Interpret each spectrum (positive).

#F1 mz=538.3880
86.096 78 C5H12N+
104.107 667 C5H14NO+
105.111 36
124.998 56
166.061 38
184.074 677 C5H15NO4P+
185.078 29
185.897 25
186.077 15
219.208 14
258.114 21
355.324 29
409.045 15
466.370 18
504.579 16
507.508 19
520.384 36
535.389 29
536.274 19
536.320 18
536.407 660
538.388 999 C27H57NO7P+ (precursor)
Result: lysophosphatidylcholine; LPC 19:0; C27H56NO7P; [M+H]+. Observed at 9.1 min.

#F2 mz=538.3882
82.944 53
86.096 81 C5H12N+
104.107 205 C5H14NO+
125.001 96
154.900 53
183.970 63
184.074 999 C5H15NO4P+
185.078 100
204.852 49
211.030 59
267.995 55
282.280 75
384.886 60
386.038 53
396.106 57
475.178 52
490.173 52
492.180 45
520.369 81
536.333 70
536.372 46
538.388 792 C27H57NO7P+ (precursor)
Result: Fragments are those of a lysophosphatidylcholine. Mass fits LPC 19:0, C27H56NO7P, as [M+H]+. The spectrum gives chain length, not branching or attachment site. Observed at 9.0 min.

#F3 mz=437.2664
81.069 59
83.085 76 C6H11+
93.072 76
95.084 132
97.099 70
98.984 152 H4O4P+
107.085 33
111.117 36
121.103 56
135.119 80
149.131 51
155.011 901 C3H8O5P+
163.151 34
173.019 36
247.245 123
263.241 65
265.253 500 C18H33O+
266.257 73
339.289 999 C21H39O3+ loss of H3PO4
340.293 212
419.256 360 C21H40O6P+ loss of H2O
420.265 60
Result: C21H42O7P+; most likely C21H41O7P as [M+H]+. No structure assigned. Likely class: Glycerophospholipids. Observed at 8.9 min.

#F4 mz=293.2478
80.061 103
95.085 999 C7H11+
97.066 108
109.101 177 C8H13+
121.099 126
123.116 505 C9H15+
131.086 141 C10H11+
135.117 227 C10H15+
137.133 148 C10H17+
138.136 162
147.114 195
163.146 130
169.048 112
187.149 162
209.152 240
223.174 130
235.106 126
237.184 130 C15H25O2+ loss of C4H8
243.214 191
260.866 123
261.220 195 C18H29O+ loss of CH4O
293.248 644 C19H33O2+ (precursor)
Result: Ion formula C19H33O2+; adduct and structure open. Observed at 9.2 min.

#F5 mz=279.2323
81.070 291 C6H9+
83.065 72
91.055 54
93.069 54
95.087 227 C7H11+
109.102 239 C8H13+
123.117 496 C9H15+
134.103 58
137.132 227 C10H17+
138.136 62
149.024 54
149.069 68
149.133 70 C11H17+
165.163 53 C12H21+
175.146 54
181.123 82 C11H17O2+ loss of C7H14
193.168 57
223.170 78 C14H23O2+ loss of C4H8
237.181 123
261.183 70
261.224 64
279.232 999 C18H31O2+ (precursor)
Result: Ion formula C18H31O2+; adduct and structure open. Observed at 9.5 min.

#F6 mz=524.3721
86.097 109 C5H12N+
104.107 436 C5H14NO+
123.121 36
125.000 138 C2H6O4P+
184.075 945
185.073 47
202.171 35
210.930 33
244.067 30
258.109 47
261.016 32
293.204 30
312.912 32
320.923 32
472.085 31
482.179 34
491.268 38
506.365 32
507.368 45
521.308 181
522.322 142
524.370 999 C26H55NO7P+ (precursor)
Result: Fragments are those of a lysophosphatidylcholine. Mass fits LPC 18:0, C26H54NO7P, as [M+H]+. Observed at 9.0 min.

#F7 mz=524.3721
104.106 381
121.019 47
123.113 32
125.002 88
166.064 37
184.046 67
184.074 999 C5H15NO4P+
185.077 87
199.032 32
210.953 38
260.108 39
449.132 43
450.331 32
456.848 35
498.499 57
506.360 116 C26H53NO6P+ loss of H2O
514.694 37
521.311 190
522.307 70
522.354 57
522.382 57
524.372 835 C26H55NO7P+ (precursor)
Result: LPC 18:0, C26H54NO7P, [M+H]+; lysophosphatidylcholine by its class-specific fragments. Observed at 9.1 min.

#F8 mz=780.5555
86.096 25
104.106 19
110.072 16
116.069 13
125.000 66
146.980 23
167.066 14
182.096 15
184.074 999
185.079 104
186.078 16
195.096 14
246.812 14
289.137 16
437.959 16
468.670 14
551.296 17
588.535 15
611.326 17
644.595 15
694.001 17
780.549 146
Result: Ion formula C42H80NNaO8P+; adduct and structure open. Likely class: Glycerophospholipids. This ion alone may not settle the call. Observed at 9.4 min.

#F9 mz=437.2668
79.054 32
83.086 63 C6H11+
95.085 62 C7H11+
97.100 50 C7H13+
98.983 95 H4O4P+
109.099 91
111.079 32
111.119 39
121.100 53
123.116 69 C9H15+
135.115 83
155.011 875 C3H8O5P+
156.015 48
173.020 78
247.239 92
265.254 553
266.258 49
339.290 999 C21H39O3+ loss of H3PO4
340.294 283
403.323 50
419.258 398
420.259 84
Result: C21H42O7P+; most likely C21H41O7P as [M+H]+. No structure assigned. Likely class: Glycerophospholipids. Observed at 8.9 min.

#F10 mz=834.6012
110.071 36
110.101 30
124.997 73
131.058 29
160.094 28
184.074 999 C5H15NO4P+
185.075 88
191.077 28
254.114 33
276.981 39
293.109 38
399.205 41
413.933 40
456.004 31
472.482 35
492.925 30
515.657 31
639.475 29
727.613 30
832.410 30
832.552 66
834.597 146 C48H85NO8P+ (precursor)
Result: phosphatidylcholine; PC 40:6; C48H84NO8P; [M+H]+. Sum composition; the individual chains are not resolved. Observed at 9.4 min.

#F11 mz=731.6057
86.097 71 C5H12N+
89.063 35
97.103 34
125.001 31
130.110 29
171.028 37
184.073 999 C5H15NO4P+
197.082 29
203.116 31
240.820 29
277.219 35
301.824 39
325.049 30
337.282 57
345.059 34
498.314 36
576.197 36
578.030 36
621.749 30
655.118 34
729.544 32
731.611 111 C41H84N2O6P+ (precursor)
Result: sphingomyelin; SM 36:1;O2; C41H83N2O6P; [M+H]+. Observed at 9.3 min.

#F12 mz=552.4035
104.107 272 C5H14NO+
115.963 112
117.959 71
184.074 557 C5H15NO4P+
247.931 51
279.233 34 C18H31O2+
340.323 50
369.330 34
392.805 30
480.984 50
481.974 43
488.296 33
499.499 34
509.282 80
527.992 105
528.496 51
528.997 34
534.396 34
536.996 171
537.494 34
537.997 48
552.400 999 C28H59NO7P+ (precursor)
Result: Lipid: LPC 20:0 (C28H58NO7P, [M+H]+). Observed at 9.6 min.

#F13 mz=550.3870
86.097 57 C5H12N+
104.107 400 C5H14NO+
105.111 40
124.999 129
166.061 21
184.073 999 C5H15NO4P+
185.076 65
193.203 12
258.111 18
367.319 25
473.300 16
527.988 12
529.977 12
532.381 54
533.381 21
536.998 25
547.372 10
550.389 973 C28H57NO7P+ (precursor)
Result: Lipid: LPC 20:1 (C28H56NO7P, [M+H]+). Observed at 8.9 min.

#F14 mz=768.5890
86.097 47 C5H12N+
110.102 22
124.999 78 C2H6O4P+
129.102 44
181.111 31
184.074 999 C5H15NO4P+
185.078 84
191.100 22
208.101 32
389.699 23
394.140 34
395.430 26
425.222 23
506.371 34
510.237 33
586.425 26
713.697 24
739.809 25
747.555 29
748.037 28
766.581 45
768.590 289 C44H83NO7P+ (precursor)
Result: [M+H]+ of PC O-36:4, C44H82NO7P (rule-based lipid annotation). Sum composition; the individual chains are not resolved. Observed at 9.0 min.

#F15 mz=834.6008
86.095 25
104.107 14
105.112 15
125.001 113 C2H6O4P+
176.081 14
184.074 999 C5H15NO4P+
184.161 20
185.077 85
186.082 26
188.161 15
268.126 18
459.333 16
509.282 19
510.285 17
517.288 15
816.011 15
818.534 16
820.547 19
830.560 31
831.554 16
832.580 86
834.606 180 C48H85NO8P+ (precursor)
Result: Fragments are those of a phosphatidylcholine. Mass fits PC 40:6, C48H84NO8P, as [M+H]+. Sum composition; the individual chains are not resolved. Observed at 9.8 min.

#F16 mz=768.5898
125.000 147 C2H6O4P+
126.004 14
157.978 12
159.099 14
184.073 999 C5H15NO4P+
185.080 85 C9H13O4+
217.035 12
319.686 21
333.162 14
367.222 12
367.718 17
401.839 17
425.161 13
457.726 14
462.154 14
533.385 16
543.264 14
638.871 19
654.320 16
691.533 13
766.529 24
768.588 249 C44H83NO7P+ (precursor)
Result: Level 3: PC O-36:4 | C44H82NO7P | [M+H]+. Observed at 9.6 min.

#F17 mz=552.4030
104.108 235
117.960 91
119.953 60
184.074 999 C5H15NO4P+
185.076 80
186.080 66
321.935 66
380.779 60
397.343 61
451.964 51
480.990 83
508.967 78
527.006 59
527.997 212
528.984 74
534.386 129
537.000 288
537.501 76
537.995 57
538.997 64
550.386 646
552.404 906 C28H59NO7P+ (precursor)
Result: lysophosphatidylcholine; LPC 20:0; C28H58NO7P; [M+H]+. Branching and the place of the chain on the backbone are not determined. Observed at 8.9 min.

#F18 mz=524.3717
104.107 283 C5H14NO+
105.111 33
125.001 109
166.064 36
184.073 999 C5H15NO4P+
185.079 96
243.949 57
279.232 38
288.986 32
362.699 28
379.939 30
383.108 28
436.249 30
448.487 30
471.071 36
506.360 33
512.675 28
521.253 37
521.298 91
522.315 75
522.354 86
524.372 905 C26H55NO7P+ (precursor)
Result: Level 3: LPC 18:0 | C26H54NO7P | [M+H]+. Observed at 9.1 min.

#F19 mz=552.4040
86.098 169
104.107 280 C5H14NO+
115.964 143
124.998 251
166.066 50
176.981 41
182.158 48
184.073 999 C5H15NO4P+
185.076 85
225.070 45
236.243 45
450.722 42
509.274 120
527.994 174
528.493 64
528.987 55
534.390 101 C28H57NO6P+ loss of H2O
536.992 91
537.040 44
537.517 68
540.491 47
552.403 954 C28H59NO7P+ (precursor)
Result: [M+H]+ of LPC 20:0, C28H58NO7P (rule-based lipid annotation). Observed at 9.6 min.

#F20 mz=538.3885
86.097 93 C5H12N+
95.010 108
104.106 185
111.075 110
166.915 89
169.900 91
184.075 999
187.919 117
188.977 96
197.895 98
271.940 101
307.152 89
310.180 84
340.327 134
354.977 86
373.198 127
464.746 81
466.724 120
490.177 96
498.491 134
535.393 96
538.392 738 C27H57NO7P+ (precursor)
Result: Lipid: LPC 19:0 (C27H56NO7P, [M+H]+). Observed at 9.0 min.

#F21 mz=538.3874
86.095 46
104.107 577 C5H14NO+
124.967 30
125.001 169 C2H6O4P+
153.021 35
166.061 34
176.979 28
184.072 999 C5H15NO4P+
185.072 105
186.080 28
258.112 35
335.161 28
404.095 28
405.242 45
419.732 29
431.259 38
494.125 29
507.502 81
520.367 31
522.390 32
536.406 605
538.387 942 C27H57NO7P+ (precursor)
Result: Lipid: LPC 19:0 (C27H56NO7P, [M+H]+). Observed at 9.1 min.

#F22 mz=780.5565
84.052 17
86.096 58 C5H12N+
95.046 17
99.046 18
125.000 107 C2H6O4P+
129.103 26
159.092 17
166.062 19
178.977 19
184.074 999 C5H15NO4P+
185.077 45
268.149 21
271.116 22
425.224 28
500.026 16
659.370 21
694.007 49
698.123 17
707.852 17
719.962 17
770.161 25
780.553 145 C44H79NO8P+ (precursor)
Result: Lipid: PC 36:5 (C44H78NO8P, [M+H]+). Observed at 9.2 min.

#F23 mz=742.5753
125.000 122 C2H6O4P+
133.062 23
161.984 30
184.074 999
185.076 120
201.117 23
211.001 23
240.092 28
332.219 32
345.018 31
361.156 27
368.802 24
369.155 24
401.874 26
443.183 23
502.335 31
568.328 25
589.870 23
607.586 23
635.647 28
714.661 29
742.575 221 C42H81NO7P+ (precursor)
Result: ether phosphatidylcholine; PC O-34:3; C42H80NO7P; [M+H]+. Only the total of carbons and double bonds is known. Observed at 9.7 min.

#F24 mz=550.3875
86.098 33
104.107 347 C5H14NO+
125.001 84 C2H6O4P+
184.074 875 C5H15NO4P+
185.077 26
186.075 30
367.314 27
457.727 18
471.983 27
480.991 22
484.180 21
498.466 18
509.989 24
527.993 46
529.015 18
532.365 32
533.380 18
536.997 102
538.502 22
547.361 29
548.372 25
550.387 999 C28H57NO7P+ (precursor)
Result: Lipid: LPC 20:1 (C28H56NO7P, [M+H]+). Observed at 8.8 min.

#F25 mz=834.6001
124.999 113 C2H6O4P+
126.004 15
153.031 16
184.074 999 C5H15NO4P+
185.081 38
186.076 35
214.020 12
267.994 14
284.009 12
372.966 16
547.129 13
588.299 14
760.555 14
780.564 13
794.540 12
812.534 16
814.553 24
816.207 15
830.551 33
831.577 34
832.571 28
834.599 199 C48H85NO8P+ (precursor)
Result: Level 3: PC 40:6 | C48H84NO8P | [M+H]+. Observed at 9.9 min.

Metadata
Sample origin: Homo sapiens
Instrument: maXis 4G
Preparation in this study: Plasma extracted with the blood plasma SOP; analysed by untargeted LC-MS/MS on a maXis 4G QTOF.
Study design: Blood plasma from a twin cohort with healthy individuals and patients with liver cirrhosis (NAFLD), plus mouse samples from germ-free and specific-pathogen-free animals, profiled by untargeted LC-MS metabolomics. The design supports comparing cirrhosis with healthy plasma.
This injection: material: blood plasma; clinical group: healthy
Title: Nobel twin study blood plasma
